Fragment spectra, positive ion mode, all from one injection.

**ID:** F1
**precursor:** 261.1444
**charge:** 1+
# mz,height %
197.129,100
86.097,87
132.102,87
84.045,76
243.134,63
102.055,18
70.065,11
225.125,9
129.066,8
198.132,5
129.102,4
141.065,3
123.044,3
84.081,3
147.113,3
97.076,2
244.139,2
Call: Ion C11H21N2O5+, likely [M+H]+ of C11H20N2O5; structure open. RT = 0.6 min.
Peaks: 243.134 C11H19N2O4+ (loss of H2O) | 197.129 C10H17N2O2+ (loss of CH2O2 + H2O) | 132.102 C6H14NO2+ (loss of C5H7NO3) | 129.102 C6H13N2O+ (loss of C5H8O4) | 129.066 C5H9N2O2+ (loss of C6H12O3) | 102.055 C4H8NO2+ (loss of C7H13NO3) | 86.097 C5H12N+ (loss of C6H9NO5) | 84.045 C4H6NO+ (loss of C7H15NO4) | 70.065 C4H8N+ (loss of C7H13NO5)
Structure candidates for C11H20N2O5 [M+H]+, most likely first: glutamylisoleucine, CCC(C)C(NC(=O)C(N)CCC(=O)O)C(=O)O 0.43 | Glu-Leu, CC(C)CC(NC(=O)C(N)CCC(=O)O)C(=O)O 0.03 | gamma-Glu-Ile, CCC(C)C(NC(=O)CCC(N)C(=O)O)C(=O)O 0.03 | other 0.51

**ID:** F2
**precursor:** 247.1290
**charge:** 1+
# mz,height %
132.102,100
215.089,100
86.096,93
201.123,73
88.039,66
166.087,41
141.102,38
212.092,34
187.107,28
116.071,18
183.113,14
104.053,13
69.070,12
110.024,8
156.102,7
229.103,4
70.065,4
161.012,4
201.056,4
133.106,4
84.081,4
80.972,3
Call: Ion C10H19N2O5+, likely [M+H]+ of C10H18N2O5; structure open. RT = 0.6 min.
Peaks: 212.092 C10H14NO4+ (loss of H2O + NH3) | 201.123 C9H17N2O3+ (loss of CH2O2) | 187.107 C8H15N2O3+ (loss of C2H4O2) | 183.113 C9H15N2O2+ (loss of CH2O2 + H2O) | 166.087 C9H12NO2+ (loss of CH7NO3) | 156.102 C8H14NO2+ (loss of C2H5NO3) | 141.102 C7H13N2O+ (loss of C3H6O4) | 132.102 C6H14NO2+ (loss of C4H5NO3) | 116.071 C5H10NO2+ (loss of C5H9NO3) | 110.024 C5H4NO2+ (loss of C5H15NO3) | 88.039 C3H6NO2+ (loss of C7H13NO3) | 86.096 C5H12N+ (loss of C5H7NO5) | 70.065 C4H8N+ (loss of C6H11NO5) | 69.070 C5H9+ (loss of C5H10N2O5)
Structure candidates for C10H18N2O5 [M+H]+, most likely first: Asp-Ile, CCC(C)C(NC(=O)C(N)CC(=O)O)C(=O)O 0.16 | aspartylleucine, CC(C)CC(NC(=O)C(N)CC(=O)O)C(=O)O 0.10 | other 0.74

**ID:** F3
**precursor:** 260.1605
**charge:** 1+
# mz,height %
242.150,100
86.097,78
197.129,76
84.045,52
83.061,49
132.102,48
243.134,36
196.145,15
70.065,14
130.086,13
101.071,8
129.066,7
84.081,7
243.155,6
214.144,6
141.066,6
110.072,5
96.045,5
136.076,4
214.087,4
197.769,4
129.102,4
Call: Ion C11H22N3O4+, likely [M+H]+ of C11H21N3O4; structure open. RT = 0.6 min.
Peaks: 243.134 C11H19N2O4+ (loss of NH3) | 242.150 C11H20N3O3+ (loss of H2O) | 197.129 C10H17N2O2+ (loss of CH5NO2) | 196.145 C10H18N3O+ (loss of CH2O2 + H2O) | 141.066 C6H9N2O2+ (loss of C5H13NO2) | 136.076 C8H10NO+ (loss of C3H12N2O3) | 132.102 C6H14NO2+ (loss of C5H8N2O2) | 130.086 C6H12NO2+ (loss of C5H10N2O2) | 129.066 C5H9N2O2+ (loss of C6H13NO2) | 110.072 C5H8N3+ (loss of C6H14O4) | 101.071 C4H9N2O+ (loss of C7H13NO3) | 96.045 C5H6NO+ (loss of C6H16N2O3) | 86.097 C5H12N+ (loss of C6H10N2O4) | 84.081 C5H10N+ (loss of C6H12N2O4) | 84.045 C4H6NO+ (loss of C7H16N2O3) | 83.061 C4H7N2+ (loss of C7H15NO4) | 70.065 C4H8N+ (loss of C7H14N2O4)
Structure candidates for C11H21N3O4 [M+H]+, most likely first: Gln-Ile, CCC(C)C(NC(=O)C(N)CCC(N)=O)C(=O)O 0.10 | Gln-Leu, CC(C)CC(NC(=O)C(N)CCC(N)=O)C(=O)O 0.06 | other 0.84

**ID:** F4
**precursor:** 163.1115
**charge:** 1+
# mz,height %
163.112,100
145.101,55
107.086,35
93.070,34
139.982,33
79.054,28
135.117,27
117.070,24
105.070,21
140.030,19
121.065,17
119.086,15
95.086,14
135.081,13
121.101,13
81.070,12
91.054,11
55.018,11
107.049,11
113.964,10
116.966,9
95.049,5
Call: Ion formula C11H15O+; adduct and structure open. RT = 3.9 min.
Peaks: 163.112 precursor | 145.101 C11H13+ (loss of H2O) | 135.117 C10H15+ (loss of CO) | 135.081 C9H11O+ (loss of C2H4) | 121.101 C9H13+ (loss of C2H2O) | 121.065 C8H9O+ (loss of C3H6) | 119.086 C9H11+ (loss of C2H4O) | 117.070 C9H9+ (loss of C2H6O) | 107.086 C8H11+ (loss of C3H4O) | 107.049 C7H7O+ (loss of C4H8) | 105.070 C8H9+ (loss of C3H6O) | 95.086 C7H11+ (loss of C4H4O) | 95.049 C6H7O+ (loss of C5H8) | 93.070 C7H9+ (loss of C4H6O) | 91.054 C7H7+ (loss of C4H8O) | 81.070 C6H9+ (loss of C5H6O) | 79.054 C6H7+ (loss of C5H8O) | 55.018 C3H3O+ (loss of C8H12)

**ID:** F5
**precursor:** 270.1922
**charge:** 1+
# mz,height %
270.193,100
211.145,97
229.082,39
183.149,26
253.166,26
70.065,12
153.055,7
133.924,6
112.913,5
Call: Ion C12H24N5O2+, likely [M+H]+ of C12H23N5O2; structure open. RT = 0.8 min.
Peaks: 270.193 precursor | 253.166 C12H21N4O2+ (loss of NH3) | 211.145 C11H19N2O2+ (loss of CH5N3) | 183.149 C10H19N2O+ (loss of C2H5N3O) | 70.065 C4H8N+
Structure candidates for C12H23N5O2 [M+H]+, most likely first: cyclo(L-Leu-Arg), CC(C)CC1NC(=O)C(CCCNC(=N)N)NC1=O 0.39 | CCC(C)C1NC(=O)C(CCCNC(=N)N)NC1=O (in silico) 0.04 | other 0.57

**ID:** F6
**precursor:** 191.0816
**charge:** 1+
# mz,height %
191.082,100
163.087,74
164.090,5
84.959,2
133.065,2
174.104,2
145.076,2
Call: Ion formula C10H11N2O2+; adduct and structure open. RT = 0.7 min.
Peaks: 191.082 precursor | 163.087 C9H11N2O+ (loss of CO)
Structure candidates for C10H10N2O2 [M+H]+, most likely first: 6,7-dimethyl-1,4-dihydroquinoxaline-2,3-dione, Cc1cc2[nH]c(=O)c(=O)[nH]c2cc1C 0.06 | 2,5-bis(aziridin-1-yl)-1,4-benzoquinone, O=C1C=C(N2CC2)C(=O)C=C1N1CC1 0.05 | other 0.89

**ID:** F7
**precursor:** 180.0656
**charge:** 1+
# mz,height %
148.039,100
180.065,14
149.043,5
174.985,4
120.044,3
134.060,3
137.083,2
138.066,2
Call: Ion C9H10NO3+, likely [M+H]+ of C9H9NO3; structure open. RT = 0.7 min.
Peaks: 180.065 precursor | 148.039 C8H6NO2+ (loss of CH4O)
Structure candidates for C9H9NO3 [M+H]+, most likely first: Methyl N-formylanthranilate, COC(=O)c1ccccc1NC=O 0.25 | 2-methoxy-4H-1,4-benzoxazin-3-one, COC1Oc2ccccc2NC1=O 0.05 | other 0.70

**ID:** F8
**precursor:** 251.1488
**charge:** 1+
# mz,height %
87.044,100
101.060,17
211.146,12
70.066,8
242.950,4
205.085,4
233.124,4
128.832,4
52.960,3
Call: Ion C11H23O6+, likely [M+H]+ of C11H22O6; structure open. RT = 2.6 min.
Peaks: 101.060 C5H9O2+ (loss of C6H14O4) | 87.044 C4H7O2+ (loss of C7H16O4)

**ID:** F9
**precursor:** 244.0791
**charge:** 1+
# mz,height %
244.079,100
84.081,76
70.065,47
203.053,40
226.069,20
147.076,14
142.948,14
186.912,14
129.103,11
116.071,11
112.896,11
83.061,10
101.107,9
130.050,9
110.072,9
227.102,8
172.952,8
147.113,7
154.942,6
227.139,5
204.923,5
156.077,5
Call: Ion C8H15NNaO6+, likely [M+Na]+ of C8H15NO6; structure open. RT = 0.3 min.
Peaks: 244.079 precursor | 226.069 C8H13NNaO5+ (loss of H2O) | 203.053 C6H12NaO6+ (loss of C2H3N) | 130.050 C5H8NO3+ (loss of C3H7NaO3) | 116.071 C5H10NO2+ (loss of C3H5NaO4) | 84.081 C5H10N+ (loss of C3H5NaO6) | 70.065 C4H8N+ (loss of C4H7NaO6)
Structure candidates for C8H15NO6 [M+Na]+, most likely first: N-Acetyl-D-Mannosamine, CC(=O)NC(C=O)C(O)C(O)C(O)CO 0.15 | N-acetylglucosamine, CC(=O)NC1C(O)OC(CO)C(O)C1O 0.06 | other 0.79

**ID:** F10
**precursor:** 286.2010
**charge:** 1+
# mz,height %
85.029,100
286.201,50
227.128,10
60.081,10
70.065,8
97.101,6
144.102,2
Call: Ion formula C15H28NO4+; adduct and structure open. RT = 3.4 min.
Peaks: 286.201 precursor | 227.128 C12H19O4+ (loss of C3H9N) | 97.101 C7H13+ (loss of C8H15NO4) | 85.029 C4H5O2+ | 70.065 C4H8N+ | 60.081 C3H10N+

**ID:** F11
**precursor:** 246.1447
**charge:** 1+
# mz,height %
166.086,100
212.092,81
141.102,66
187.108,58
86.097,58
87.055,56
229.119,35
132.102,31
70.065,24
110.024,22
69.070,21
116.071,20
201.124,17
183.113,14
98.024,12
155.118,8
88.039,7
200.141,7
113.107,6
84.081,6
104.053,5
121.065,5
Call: Ion C10H20N3O4+, likely [M+H]+ of C10H19N3O4; structure open. Class: Carboxylic acids and derivatives. RT = 0.6 min.
Peaks: 229.119 C10H17N2O4+ (loss of NH3) | 201.124 C9H17N2O3+ (loss of CH3NO) | 187.108 C8H15N2O3+ (loss of C2H5NO) | 183.113 C9H15N2O2+ (loss of CH5NO2) | 166.086 C9H12NO2+ (loss of CH8N2O2) | 155.118 C8H15N2O+ (loss of C2H5NO3) | 141.102 C7H13N2O+ (loss of C3H7NO3) | 132.102 C6H14NO2+ (loss of C4H6N2O2) | 121.065 C8H9O+ (loss of C2H11N3O3) | 116.071 C5H10NO2+ (loss of C5H10N2O2) | 113.107 C6H13N2+ (loss of C4H7NO4) | 110.024 C5H4NO2+ (loss of C5H16N2O2) | 98.024 C4H4NO2+ (loss of C6H16N2O2) | 88.039 C3H6NO2+ (loss of C7H14N2O2) | 87.055 C3H7N2O+ (loss of C7H13NO3) | 86.097 C5H12N+ (loss of C5H8N2O4) | 84.081 C5H10N+ (loss of C5H10N2O4) | 70.065 C4H8N+ (loss of C6H12N2O4) | 69.070 C5H9+ (loss of C5H11N3O4)
Structure candidates for C10H19N3O4 [M+H]+, most likely first: Asparaginyl-Isoleucine, CCC(C)C(NC(=O)C(N)CC(N)=O)C(=O)O 0.18 | Asn-Leu, CC(C)CC(NC(=O)C(N)CC(N)=O)C(=O)O 0.04 | other 0.78

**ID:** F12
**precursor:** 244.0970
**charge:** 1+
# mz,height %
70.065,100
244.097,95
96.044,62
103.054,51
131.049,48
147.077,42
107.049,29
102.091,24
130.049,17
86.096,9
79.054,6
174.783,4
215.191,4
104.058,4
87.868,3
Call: Ion formula probably C14H14NO3+. RT = 2.2 min.
Peaks: 244.097 precursor | 131.049 C9H7O+ (loss of C5H7NO2) | 130.049 C5H8NO3+ (loss of C9H6) | 107.049 C7H7O+ (loss of C7H7NO2) | 103.054 C8H7+ (loss of C6H7NO3) | 96.044 C5H6NO+ (loss of C9H8O2) | 79.054 C6H7+ (loss of C8H7NO3) | 70.065 C4H8N+ (loss of C10H6O3)
Structure candidates, most likely first: 2-(3-hydroxypyridin-1-ium-1-yl)-3-phenylpropanoate, O=C(O)C(Cc1ccccc1)[n+]1cccc(O)c1 as [M]+ 0.30 | 3-phenyl-2-pyridin-2-yloxypropanoic acid, O=C(O)C(Cc1ccccc1)Oc1ccccn1 as [M+H]+ 0.04 | other 0.66

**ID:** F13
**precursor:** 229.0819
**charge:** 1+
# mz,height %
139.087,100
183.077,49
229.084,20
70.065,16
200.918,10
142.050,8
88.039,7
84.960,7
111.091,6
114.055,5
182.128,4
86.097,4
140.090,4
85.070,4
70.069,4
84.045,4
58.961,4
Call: Ion formula C9H13N2O5+; adduct and structure open. RT = 1.4 min.
Peaks: 229.084 precursor | 183.077 C8H11N2O3+ (loss of CH2O2) | 142.050 C6H8NO3+ (loss of C3H5NO2) | 139.087 C7H11N2O+ (loss of C2H2O4) | 114.055 C5H8NO2+ (loss of C4H5NO3) | 111.091 C6H11N2+ (loss of C3H2O5) | 88.039 C3H6NO2+ (loss of C6H7NO3) | 70.065 C4H8N+ (loss of C5H5NO5)

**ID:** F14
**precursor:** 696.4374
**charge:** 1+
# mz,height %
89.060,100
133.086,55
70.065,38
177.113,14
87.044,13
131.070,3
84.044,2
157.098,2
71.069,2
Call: Ion formula C30H66NO16+; adduct and structure open. RT = 3.2 min.
Peaks: 177.113 C8H17O4+ | 133.086 C6H13O3+ | 89.060 C4H9O2+ | 87.044 C4H7O2+

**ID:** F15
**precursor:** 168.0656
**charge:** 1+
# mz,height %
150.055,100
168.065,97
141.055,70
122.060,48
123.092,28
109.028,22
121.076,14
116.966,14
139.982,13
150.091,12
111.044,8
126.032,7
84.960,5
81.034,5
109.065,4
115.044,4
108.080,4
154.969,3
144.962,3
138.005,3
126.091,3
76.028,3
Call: Ion C8H10NO3+, likely [M+H]+ of C8H9NO3; structure open. RT = 1.8 min.
Peaks: 168.065 precursor | 150.055 C8H8NO2+ (loss of H2O) | 141.055 C7H9O3+ (loss of HCN) | 122.060 C7H8NO+ (loss of CH2O2) | 111.044 C6H7O2+ (loss of C2H3NO) | 109.065 C7H9O+ (loss of CHNO2) | 109.028 C6H5O2+ (loss of C2H5NO) | 81.034 C5H5O+ (loss of C3H5NO2)
Structure candidates for C8H9NO3 [M+H]+, most likely first: 4-Methyl-3-hydroxyanthranilic acid, Cc1ccc(C(=O)O)c(N)c1O 0.06 | Pyridoxal, Cc1ncc(CO)c(C=O)c1O 0.04 | other 0.90

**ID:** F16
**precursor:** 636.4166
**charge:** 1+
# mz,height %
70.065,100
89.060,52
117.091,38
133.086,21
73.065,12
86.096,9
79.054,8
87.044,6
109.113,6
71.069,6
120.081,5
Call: Ion formula C28H62NO14+; adduct and structure open. Class: Organooxygen compounds. RT = 3.5 min.
Peaks: 133.086 C6H13O3+ | 117.091 C6H13O2+ | 89.060 C4H9O2+ | 87.044 C4H7O2+ | 79.054 C6H7+ | 73.065 C4H9O+

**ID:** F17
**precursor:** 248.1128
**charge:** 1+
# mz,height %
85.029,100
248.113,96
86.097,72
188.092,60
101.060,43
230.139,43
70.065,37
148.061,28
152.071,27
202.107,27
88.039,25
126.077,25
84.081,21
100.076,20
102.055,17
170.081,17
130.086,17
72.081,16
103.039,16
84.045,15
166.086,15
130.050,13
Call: Lipid: CAR 3:1;O2 (C10H17NO6, [M+H]+). RT = 0.4 min.
Peaks: 248.113 precursor | 202.107 C9H16NO4+ (loss of CH2O2) | 188.092 C8H14NO4+ (loss of C2H4O2) | 170.081 C8H12NO3+ (loss of C2H6O3) | 166.086 C9H12NO2+ (loss of CH6O4) | 152.071 C8H10NO2+ (loss of C2H8O4) | 148.061 C5H10NO4+ (loss of C5H8O2) | 130.086 C6H12NO2+ (loss of C4H6O4) | 130.050 C5H8NO3+ (loss of C5H10O3) | 103.039 C4H7O3+ (loss of C6H11NO3) | 102.055 C4H8NO2+ (loss of C6H10O4) | 101.060 C5H9O2+ (loss of C5H9NO4) | 100.076 C5H10NO+ (loss of C5H8O5) | 88.039 C3H6NO2+ (loss of C7H12O4) | 86.097 C5H12N+ (loss of C5H6O6) | 85.029 C4H5O2+ (loss of C6H13NO4) | 84.081 C5H10N+ (loss of C5H8O6) | 84.045 C4H6NO+ (loss of C6H12O5) | 72.081 C4H10N+ (loss of C6H8O6) | 70.065 C4H8N+ (loss of C6H10O6)

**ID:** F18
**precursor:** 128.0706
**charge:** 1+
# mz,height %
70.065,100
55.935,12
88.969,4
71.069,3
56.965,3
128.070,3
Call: Ion formula C6H10NO2+; adduct and structure open. RT = 0.8 min.
Peaks: 128.070 precursor | 70.065 C4H8N+ (loss of C2H2O2)
Structure candidates for C6H9NO2 [M+H]+, most likely first: 2-oxo-2-pyrrolidin-2-ylacetaldehyde, O=CC(=O)C1CCCN1 0.13 | other 0.87

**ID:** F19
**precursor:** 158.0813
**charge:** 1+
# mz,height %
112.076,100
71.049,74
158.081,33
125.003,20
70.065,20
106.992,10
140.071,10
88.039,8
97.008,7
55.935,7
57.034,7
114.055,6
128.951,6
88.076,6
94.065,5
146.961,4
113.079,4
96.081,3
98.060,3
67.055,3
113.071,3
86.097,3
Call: Ion C7H12NO3+, likely [M+H]+ of C7H11NO3; structure open. RT = 0.6 min.
Peaks: 158.081 precursor | 140.071 C7H10NO2+ (loss of H2O) | 114.055 C5H8NO2+ (loss of C2H4O) | 112.076 C6H10NO+ (loss of CH2O2) | 94.065 C6H8N+ (loss of CH2O2 + H2O) | 88.076 C4H10NO+ (loss of C3H2O2) | 88.039 C3H6NO2+ (loss of C4H6O) | 71.049 C4H7O+ (loss of C3H5NO2) | 70.065 C4H8N+ (loss of C3H4O3) | 57.034 C3H5O+ (loss of C4H7NO2)

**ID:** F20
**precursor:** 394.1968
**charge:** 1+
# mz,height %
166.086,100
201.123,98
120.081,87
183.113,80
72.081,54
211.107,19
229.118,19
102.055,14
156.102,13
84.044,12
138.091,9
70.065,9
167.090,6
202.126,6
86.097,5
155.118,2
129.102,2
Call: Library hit: Glu-Val-Phe; C19H27N3O6; [M+H]+; CC(C)C(NC(=O)C(N)CCC(=O)O)C(=O)NC(Cc1ccccc1)C(=O)O. RT = 2.5 min.
Peaks: 229.118 C10H17N2O4+ (piece *C(=O)C(NC(=O)C(N)CCC(=O)O)C(C)C) | 211.107 C10H15N2O3+ (loss of C9H13NO3) | 201.123 C9H17N2O3+ (piece *C(NC(=O)C(N)CCC(=O)O)C(C)C) | 183.113 C9H15N2O2+ | 166.086 C9H12NO2+ (piece *NC(Cc1ccccc1)C(=O)O) | 156.102 C8H14NO2+ | 155.118 C8H15N2O+ | 138.091 C8H12NO+ | 129.102 C6H13N2O+ | 120.081 C8H10N+ phenylalanine immonium | 102.055 C4H8NO2+ (piece *C(N)CCC(=O)O) | 86.097 C5H12N+ | 84.044 C4H6NO+ | 72.081 C4H10N+ valine immonium | 70.065 C4H8N+

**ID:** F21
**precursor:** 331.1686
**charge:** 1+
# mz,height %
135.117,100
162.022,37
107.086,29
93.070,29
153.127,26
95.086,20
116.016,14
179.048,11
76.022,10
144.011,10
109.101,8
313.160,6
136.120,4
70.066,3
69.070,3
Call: Ion formula C15H27N2O4S+; adduct and structure open. RT = 2.3 min.
Peaks: 313.160 C15H25N2O3S+ (loss of H2O) | 162.022 C5H8NO3S+ (loss of C10H19NO) | 153.127 C10H17O+ (loss of C5H10N2O3S) | 144.011 C5H6NO2S+ (loss of C10H21NO2) | 135.117 C10H15+ (loss of C5H12N2O4S) | 116.016 C4H6NOS+ | 109.101 C8H13+ | 107.086 C8H11+ | 95.086 C7H11+ | 93.070 C7H9+ | 76.022 C2H6NS+

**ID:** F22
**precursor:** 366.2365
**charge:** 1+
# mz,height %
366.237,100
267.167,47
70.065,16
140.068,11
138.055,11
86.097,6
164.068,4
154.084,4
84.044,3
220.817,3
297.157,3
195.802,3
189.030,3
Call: Ion C17H33N3NaO4+, likely [M+Na]+ of C17H33N3O4; structure open. RT = 2.7 min.
Peaks: 366.237 precursor | 267.167 C12H24N2NaO3+ (loss of C5H9NO) | 164.068 C7H11NNaO2+ | 154.084 C6H13NNaO2+ | 140.068 C5H11NNaO2+ | 138.055 C7H8NO2+ | 86.097 C5H12N+ | 84.044 C4H6NO+ | 70.065 C4H8N+

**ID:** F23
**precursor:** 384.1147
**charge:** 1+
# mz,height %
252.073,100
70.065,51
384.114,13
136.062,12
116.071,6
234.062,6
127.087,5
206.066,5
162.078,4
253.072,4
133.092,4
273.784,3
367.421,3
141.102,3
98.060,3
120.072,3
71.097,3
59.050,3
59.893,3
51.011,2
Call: Tentative: S-N6-succinyladenosine (C14H17N5O8, [M+H]+), O=C(O)CC(Nc1ncnc2c1ncn2C1OC(CO)C(O)C1O)C(=O)O, or a close isomer. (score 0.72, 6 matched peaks). RT = 0.6 min.
Peaks: 384.114 precursor | 253.072 C13H9N4O2+ (loss of CH9NO6) | 252.073 C9H10N5O4+ (loss of C5H8O4) | 206.066 C7H12NO6+ (loss of C7H6N4O2) | 162.078 C7H8N5+ | 136.062 C5H6N5+

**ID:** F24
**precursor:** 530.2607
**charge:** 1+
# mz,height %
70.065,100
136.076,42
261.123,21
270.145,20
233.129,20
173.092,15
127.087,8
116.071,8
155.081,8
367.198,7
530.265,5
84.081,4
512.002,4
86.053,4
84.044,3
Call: Ion C26H36N5O7+, likely [M+H]+ of C26H35N5O7; structure open. RT = 2.0 min.
Peaks: 530.265 precursor | 367.198 C17H27N4O5+ (loss of C9H9NO2) | 270.145 C12H20N3O4+ | 261.123 C14H17N2O3+ | 233.129 C13H17N2O2+ | 173.092 C7H13N2O3+ | 155.081 C7H11N2O2+ | 136.076 C8H10NO+ | 127.087 C6H11N2O+ | 116.071 C5H10NO2+ | 84.081 C5H10N+ | 70.065 C4H8N+
Structure candidates for C26H35N5O7 [M+H]+, most likely first: NC(Cc1ccc(O)cc1)C(=O)N1CCCC1C(=O)N1CCCC1C(=O)NCC(=O)N1CCCC1C(=O)O (in silico) 0.19 | other 0.81

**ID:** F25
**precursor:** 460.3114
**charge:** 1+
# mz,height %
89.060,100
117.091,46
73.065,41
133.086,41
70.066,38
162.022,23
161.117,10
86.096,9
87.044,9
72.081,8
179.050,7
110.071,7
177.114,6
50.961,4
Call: Ion formula C20H46NO10+; adduct and structure open. RT = 3.2 min.
Peaks: 161.117 C8H17O3+ | 133.086 C6H13O3+ | 117.091 C6H13O2+ | 89.060 C4H9O2+ | 87.044 C4H7O2+ | 73.065 C4H9O+

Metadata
Species: Homo sapiens
Instrument: Q Exactive
Study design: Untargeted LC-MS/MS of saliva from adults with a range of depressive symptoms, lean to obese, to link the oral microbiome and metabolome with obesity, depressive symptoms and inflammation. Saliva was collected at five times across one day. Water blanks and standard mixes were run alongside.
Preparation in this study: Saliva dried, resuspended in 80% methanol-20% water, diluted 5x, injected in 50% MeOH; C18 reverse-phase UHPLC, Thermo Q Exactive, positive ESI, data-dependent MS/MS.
Time: 12:00 h
Extract: 80% methanol
Material: saliva
Title: SEED - Saliva Dataset
MassIVE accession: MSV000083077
